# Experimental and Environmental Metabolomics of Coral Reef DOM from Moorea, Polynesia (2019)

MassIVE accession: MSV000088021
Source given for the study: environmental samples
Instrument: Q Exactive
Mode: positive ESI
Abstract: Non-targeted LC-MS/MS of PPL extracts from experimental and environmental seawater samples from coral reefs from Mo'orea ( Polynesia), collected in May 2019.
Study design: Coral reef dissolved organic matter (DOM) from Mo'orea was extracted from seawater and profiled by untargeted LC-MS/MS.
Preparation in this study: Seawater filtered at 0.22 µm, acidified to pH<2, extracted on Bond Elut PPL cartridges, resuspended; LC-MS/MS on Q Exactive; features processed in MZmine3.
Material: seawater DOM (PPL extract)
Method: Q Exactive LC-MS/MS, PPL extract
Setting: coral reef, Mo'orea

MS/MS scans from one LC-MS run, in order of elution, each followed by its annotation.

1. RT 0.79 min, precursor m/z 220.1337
- strong [> 50 %]: 220.134 [C13H18NO2+ precursor]
- weak [≤ 15 %]: 83.049 [C5H7O+] / 97.029 [C5H5O2+] / 99.044 [C5H7O2+] / 111.044 [C6H7O2+] / 128.071 [C6H10NO2+ (C7H8 lost)] / 142.086 [C7H12NO2+ (C6H6 lost)] / 170.081 / 202.107 / 202.123 [C13H16NO+ (H2O lost)]
Call: The ion is C13H18NO2+.

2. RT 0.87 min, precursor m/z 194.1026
- strong [> 50 %]: 85.029 [C4H5O2+] / 99.044 [C5H7O2+ (C2H9NO3 lost)] / 127.039 [C6H7O3+ (CH9NO2 lost)]
- medium [15–50 %]: 97.029 [C5H5O2+ (C2H11NO3 lost)] / 129.055 [C6H9O3+ (CH7NO2 lost)] / 145.050 [C6H9O4+ (CH7NO lost)] / 159.065 [C7H11O4+ (H2O + NH3 lost)] / 170.973 / 194.103 [C7H16NO5+ precursor]
- weak [≤ 15 %]: 176.107
Call: C7H16NO5+; most likely C7H12O5 as [M+NH4]+. No structure assigned.

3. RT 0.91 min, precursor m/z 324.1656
- strong [> 50 %]: 130.086 [C6H12NO2+] / 292.139 [C12H22NO7+ (CH4O lost)] / 306.156 [C13H24NO7+ (H2O lost)]
- medium [15–50 %]: 85.029 [C4H5O2+] / 87.044 [C4H7O2+] / 88.076 [C4H10NO+] / 98.060 [C5H8NO+] / 146.081 [C6H12NO3+] / 160.097 [C7H14NO3+] / 274.128 [C12H20NO6+ (CH6O2 lost)]
Call: The ion is C13H26NO8+.

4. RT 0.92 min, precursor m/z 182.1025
- strong [> 50 %]: 133.050 [C5H9O4+ (CH7NO lost)]
- medium [15–50 %]: 85.029 [C4H5O2+ (C2H11NO3 lost)] / 87.044 [C4H7O2+ (C2H9NO3 lost)] / 103.039 [C4H7O3+ (C2H9NO2 lost)] / 115.039 [C5H7O3+ (CH9NO2 lost)] / 136.076 / 165.055
- weak [≤ 15 %]: 123.044 / 150.055 / 159.013
Call: C6H16NO5+; most likely C6H12O5 as [M+NH4]+. No structure assigned.

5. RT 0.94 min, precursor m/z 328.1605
- strong [> 50 %]: 75.044 [C3H7O2+] / 85.029 [C4H5O2+] / 87.044 [C4H7O2+] / 97.029 [C5H5O2+] / 111.044 [C6H7O2+]
- medium [15–50 %]: 99.044 [C5H7O2+] / 101.060 [C5H9O2+] / 115.039 [C5H7O3+] / 127.039 [C6H7O3+] / 129.055 [C6H9O3+]
Call: C12H26NO9+; most likely C12H22O9 as [M+NH4]+. No structure assigned.

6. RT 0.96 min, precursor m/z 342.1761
- strong [> 50 %]: 75.044 [C3H7O2+] / 83.049 [C5H7O+] / 85.029 [C4H5O2+] / 87.044 [C4H7O2+] / 99.044 [C5H7O2+] / 111.044 [C6H7O2+] / 129.055 [C6H9O3+]
- medium [15–50 %]: 97.029 [C5H5O2+] / 101.060 [C5H9O2+] / 127.039 [C6H7O3+]
Call: C13H28NO9+; most likely C13H24O9 as [M+NH4]+. No structure assigned. Class: Organooxygen compounds.

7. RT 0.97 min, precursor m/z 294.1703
- strong [> 50 %]: 294.172 [C16H24NO4+ precursor]
- weak [≤ 15 %]: 83.049 [C5H7O+] / 111.044 [C6H7O2+] / 126.055 [C6H8NO2+] / 138.055 [C7H8NO2+] / 144.066 [C6H10NO3+] / 168.066 [C8H10NO3+] / 262.128 / 276.125 / 277.119
Call: Best ion formula, uncertain: C16H24NO4+.

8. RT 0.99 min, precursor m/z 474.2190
- strong [> 50 %]: 75.044 [C3H7O2+]
- medium [15–50 %]: 85.029 [C4H5O2+] / 101.060 [C5H9O2+] / 111.044 [C6H7O2+] / 129.055 [C6H9O3+] / 293.124 [C12H21O8+]
- weak [≤ 15 %]: 83.049 [C5H7O+] / 87.044 [C4H7O2+] / 97.028 [C5H5O2+] / 147.065 [C6H11O4+]
Call: C18H36NO13+; most likely C18H32O13 as [M+NH4]+. No structure assigned.

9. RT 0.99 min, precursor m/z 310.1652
- strong [> 50 %]: 310.166 [C16H24NO5+ precursor]
- weak [≤ 15 %]: 75.044 [C3H7O2+] / 83.049 [C5H7O+] / 85.029 [C4H5O2+] / 111.044 [C6H7O2+] / 129.055 [C6H9O3+] / 158.082 [C7H12NO3+] / 218.103 [C9H16NO5+ (C7H8 lost)] / 257.101 / 293.110
Call: The ion is C16H24NO5+.

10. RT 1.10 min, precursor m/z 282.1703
- strong [> 50 %]: 282.171 [C15H24NO4+ precursor]
- weak [≤ 15 %]: 125.024 [C6H5O3+] / 132.102 [C6H14NO2+] / 139.039 [C7H7O3+] / 195.113 / 223.108 / 264.084 / 264.121 / 264.161 / 265.117
Call: The ion is C15H24NO4+.

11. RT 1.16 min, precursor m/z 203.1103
- strong [> 50 %]: 99.044 [C5H7O2+]
- medium [15–50 %]: 95.086 [C7H11+] / 141.091 [C8H13O2+ (C2H6S lost)] / 203.111 [C10H19O2S+ precursor]
- weak [≤ 15 %]: 81.070 [C6H9+] / 86.097 / 97.065 [C6H9O+] / 111.044 / 123.081 [C8H11O+ (C2H8OS lost)] / 171.063
Call: Best ion formula, uncertain: C10H19O2S+.

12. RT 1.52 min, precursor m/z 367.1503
- strong [> 50 %]: 367.152 [C17H23N2O7+ precursor]
- medium [15–50 %]: 100.076 [C5H10NO+] / 230.082 [C13H12NO3+] / 321.109 [C15H17N2O6+ (C2H6O lost)] / 349.103 / 349.140 [C17H21N2O6+ (H2O lost)] / 350.129
- weak [≤ 15 %]: 229.099 / 247.109 [C13H15N2O3+] / 303.096
Call: C17H23N2O7+; most likely C17H22N2O7 as [M+H]+. No structure assigned.

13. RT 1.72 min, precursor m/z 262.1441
- strong [> 50 %]: 262.145 [C15H20NO3+ precursor]
- weak [≤ 15 %]: 126.055 [C6H8NO2+] / 142.050 [C6H8NO3+] / 152.071 [C8H10NO2+] / 168.066 [C8H10NO3+ (C7H10 lost)] / 202.108 / 212.092 / 220.118 / 227.093 / 244.138
Call: The ion is C15H20NO3+.

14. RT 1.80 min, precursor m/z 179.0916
- strong [> 50 %]: 117.055 [C5H9O3+ (C2H6O2 lost)]
- weak [≤ 15 %]: 87.044 [C4H7O2+ (C3H8O3 lost)] / 89.060 [C4H9O2+ (C3H6O3 lost)] / 103.039 / 105.070 / 107.071 / 119.085 / 133.101 / 161.060 / 161.096
Call: C7H15O5+; most likely C7H14O5 as [M+H]+. No structure assigned.
Ranked candidates for C7H14O5 [M+H]+: 2-(2-hydroxyethoxy)ethyl 2-methoxyacetate, COCC(=O)OCCOCCO: 0.17; other: 0.83

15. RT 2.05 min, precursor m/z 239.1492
- strong [> 50 %]: 89.060 [C4H9O2+]
- medium [15–50 %]: 133.086 [C6H13O3+]
- weak [≤ 15 %]: 87.044 / 107.070 / 151.097 / 177.113 [C8H17O4+ (C2H6O2 lost)] / 193.098 / 195.124 / 221.096 / 221.131
Call: The ion is C10H23O6+. Class: Organooxygen compounds.

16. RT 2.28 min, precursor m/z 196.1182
- strong [> 50 %]: 117.055 [C5H9O3+ (C2H9NO2 lost)]
- weak [≤ 15 %]: 87.044 [C4H7O2+] / 89.060 [C4H9O2+] / 103.039 / 107.070 [C4H11O3+ (C3H7NO2 lost)] / 150.091 / 164.070 / 178.086 / 178.123 / 179.092 [C7H15O5+ (NH3 lost)]
Call: C7H18NO5+; most likely C7H14O5 as [M+NH4]+. No structure assigned.
Ranked candidates for C7H14O5 [M+NH4]+: 2-(2-hydroxyethoxy)ethyl 2-methoxyacetate, COCC(=O)OCCOCCO: 0.11; methyl 2-[2-(2-hydroxyethoxy)ethoxy]acetate, COC(=O)COCCOCCO: 0.05; other: 0.84

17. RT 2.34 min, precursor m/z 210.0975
- strong [> 50 %]: 117.055 [C5H9O3+ (C2H7NO3 lost)]
- medium [15–50 %]: 103.039 [C4H7O3+] / 135.065 [C5H11O4+ (C2H5NO2 lost)]
- weak [≤ 15 %]: 87.044 [C4H7O2+] / 89.060 / 107.070 / 131.070 / 164.107 / 192.102 / 193.071 [C7H13O6+ (NH3 lost)]
Call: C7H16NO6+; most likely C7H12O6 as [M+NH4]+. No structure assigned.

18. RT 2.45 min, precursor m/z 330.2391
- strong [> 50 %]: 330.239 [C16H32N3O4+ precursor]
- medium [15–50 %]: 86.060 [C4H8NO+] / 114.092 [C6H12NO+] / 200.128 [C10H18NO3+] / 217.155 [C10H21N2O3+] / 295.118 / 313.214
- weak [≤ 15 %]: 277.108 / 295.082 / 313.130
Call: C16H32N3O4+; most likely C16H31N3O4 as [M+H]+. No structure assigned.
Ranked candidates for C16H31N3O4 [M+H]+: NCCCCCC(=O)NCCCCCC(=O)NCCCC(=O)O (in silico): 0.10; other: 0.90

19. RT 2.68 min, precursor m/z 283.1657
- strong [> 50 %]: 89.060 / 283.166 [C14H23N2O4+ precursor]
- medium [15–50 %]: 133.086 / 209.129 [C11H17N2O2+ (C3H6O2 lost)] / 224.152 [C12H20N2O2+•]
- weak [≤ 15 %]: 177.113 / 253.119 [C12H17N2O4+ (C2H6 lost)] / 265.118 / 266.102 / 268.142
Call: Best ion formula, uncertain: C14H23N2O4+. This ion alone may not settle the call.

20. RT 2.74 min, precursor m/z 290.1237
- strong [> 50 %]: 138.055 [C7H8NO2+]
- medium [15–50 %]: 126.055 [C6H8NO2+] / 144.066 [C6H10NO3+]
- weak [≤ 15 %]: 96.045 [C5H6NO+] / 98.060 [C5H8NO+] / 168.066 [C8H10NO3+] / 186.076 [C8H12NO4+] / 237.112 / 255.087 [C12H15O6+ (H2O + NH3 lost)] / 255.123
Call: The ion is C12H20NO7+. Class: Organooxygen compounds.

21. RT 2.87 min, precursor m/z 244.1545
- strong [> 50 %]: 116.071 [C5H10NO2+] / 130.050 [C5H8NO3+] / 244.154 [C12H22NO4+ precursor]
- medium [15–50 %]: 83.086 [C6H11+] / 84.045 [C4H6NO+] / 145.050 [C6H9O4+ (C6H13N lost)] / 162.076 [C6H12NO4+ (C6H10 lost)]
- weak [≤ 15 %]: 198.149 [C11H20NO2+ (CH2O2 lost)] / 209.081 / 227.092
Call: The ion is C12H22NO4+. Class: Carboxylic acids and derivatives.

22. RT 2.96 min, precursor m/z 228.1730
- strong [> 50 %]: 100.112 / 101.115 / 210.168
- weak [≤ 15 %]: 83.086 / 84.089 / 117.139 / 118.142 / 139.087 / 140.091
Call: No annotation.

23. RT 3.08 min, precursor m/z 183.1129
- strong [> 50 %]: 124.076 [C7H10NO+ (C2H5NO lost)]
- medium [15–50 %]: 166.087 [C9H12NO2+ (NH3 lost)] / 183.113 [C9H15N2O2+ precursor]
- weak [≤ 15 %]: 96.081 [C6H10N+ (C3H5NO2 lost)] / 99.044 [C5H7O2+ (C4H8N2 lost)] / 110.060 [C6H8NO+ (C3H7NO lost)] / 123.081 [C8H11O+ (CH4N2O lost)] / 137.096 / 138.092 [C8H12NO+ (CH3NO lost)] / 165.091
Call: C9H15N2O2+; most likely C9H14N2O2 as [M+H]+. No structure assigned.

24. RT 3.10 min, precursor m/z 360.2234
- strong [> 50 %]: 87.044 [C4H7O2+]
- medium [15–50 %]: 131.071 [C6H11O3+]
- weak [≤ 15 %]: 89.060 [C4H9O2+] / 113.060 [C6H9O2+] / 219.124 / 279.087 / 307.119 / 325.093 / 325.129 / 360.219
Call: The ion is C14H34NO9+. This ion alone may not settle the call.

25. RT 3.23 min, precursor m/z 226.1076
- strong [> 50 %]: 137.060 [C8H9O2+ (C3H7NO2 lost)] / 208.097 [C11H14NO3+ (H2O lost)] / 226.108 [C11H16NO4+ precursor]
- weak [≤ 15 %]: 84.081 [C5H10N+] / 99.068 / 127.087 / 153.139 / 166.086 [C9H12NO2+ (C2H4O2 lost)] / 180.102 [C10H14NO2+ (CH2O2 lost)] / 209.081 [C11H13O4+ (NH3 lost)]
Call: C11H16NO4+; most likely C11H15NO4 as [M+H]+. No structure assigned.

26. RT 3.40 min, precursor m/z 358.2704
- strong [> 50 %]: 89.060 / 103.039 [C4H7O3+] / 133.086 / 358.270 [C18H36N3O4+ precursor]
- medium [15–50 %]: 87.044 [C4H7O2+] / 114.092 [C6H12NO+] / 228.160 [C12H22NO3+] / 323.113 / 341.124 / 341.181
Call: C18H36N3O4+; most likely C18H35N3O4 as [M+H]+. No structure assigned.
Ranked candidates for C18H35N3O4 [M+H]+: 6-[6-(6-aminohexanoylamino)hexanoylamino]hexanoic acid, NCCCCCC(=O)NCCCCCC(=O)NCCCCCC(=O)O: 0.49; other: 0.51

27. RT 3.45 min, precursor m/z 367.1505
- strong [> 50 %]: 271.108 [C15H15N2O3+ (C2H8O4 lost)]
- medium [15–50 %]: 243.113 [C14H15N2O2+] / 245.093 / 287.103 [C15H15N2O4+ (C2H8O3 lost)] / 299.103 [C16H15N2O4+ (CH8O3 lost)] / 317.114 [C16H17N2O5+ (CH6O2 lost)] / 335.124 [C16H19N2O6+ (CH4O lost)] / 349.139 [C17H21N2O6+ (H2O lost)] / 350.127 / 367.149 [C17H23N2O7+ precursor]
Call: C17H23N2O7+; most likely C17H22N2O7 as [M+H]+. No structure assigned.

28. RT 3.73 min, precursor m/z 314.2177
- strong [> 50 %]: 89.060 [C4H9O2+] / 103.076 [C5H11O2+]
- medium [15–50 %]: 133.086 [C6H13O3+] / 147.102 [C7H15O3+] / 297.191 [C13H29O7+ (NH3 lost)]
- weak [≤ 15 %]: 177.112 / 261.113 / 279.123 / 296.114 / 297.135
Call: C13H32NO7+; most likely C13H28O7 as [M+NH4]+. No structure assigned.
Ranked candidates for C13H28O7 [M+NH4]+: hexaethylene glycol monomethyl ether, COCCOCCOCCOCCOCCOCCO: 0.46; other: 0.54

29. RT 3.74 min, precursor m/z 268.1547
- strong [> 50 %]: 268.155 [C14H22NO4+ precursor]
- weak [≤ 15 %]: 86.097 [C5H12N+] / 116.107 [C6H14NO+] / 123.081 [C8H11O+] / 136.040 [C7H6NO2+] / 151.039 [C8H7O3+] / 180.139 [C11H18NO+ (C3H4O3 lost)] / 190.123 [C12H16NO+ (C2H6O3 lost)] / 208.134 [C12H18NO2+ (C2H4O2 lost)] / 250.108
Call: The ion is C14H22NO4+.

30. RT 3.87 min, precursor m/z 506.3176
- strong [> 50 %]: 89.060 [C4H9O2+] / 133.086 [C6H13O3+]
- medium [15–50 %]: 101.060 [C5H9O2+] / 145.086 [C7H13O3+] / 177.112 [C8H17O4+] / 489.291 [C21H45O12+ (NH3 lost)]
- weak [≤ 15 %]: 87.044 [C4H7O2+] / 189.112 [C9H17O4+] / 195.123 [C8H19O5+] / 239.150 [C10H23O6+]
Call: C21H48NO12+; most likely C21H44O12 as [M+NH4]+. No structure assigned.
Ranked candidates for C21H44O12 [M+NH4]+: OCCOCCOCCOCCOCCOCC(O)COCCOCCOCCOCCO (in silico): 0.06; OCCOCCOCCOCCOCCOCCOCC(O)COCCOCCOCCO (in silico): 0.06; other: 0.88
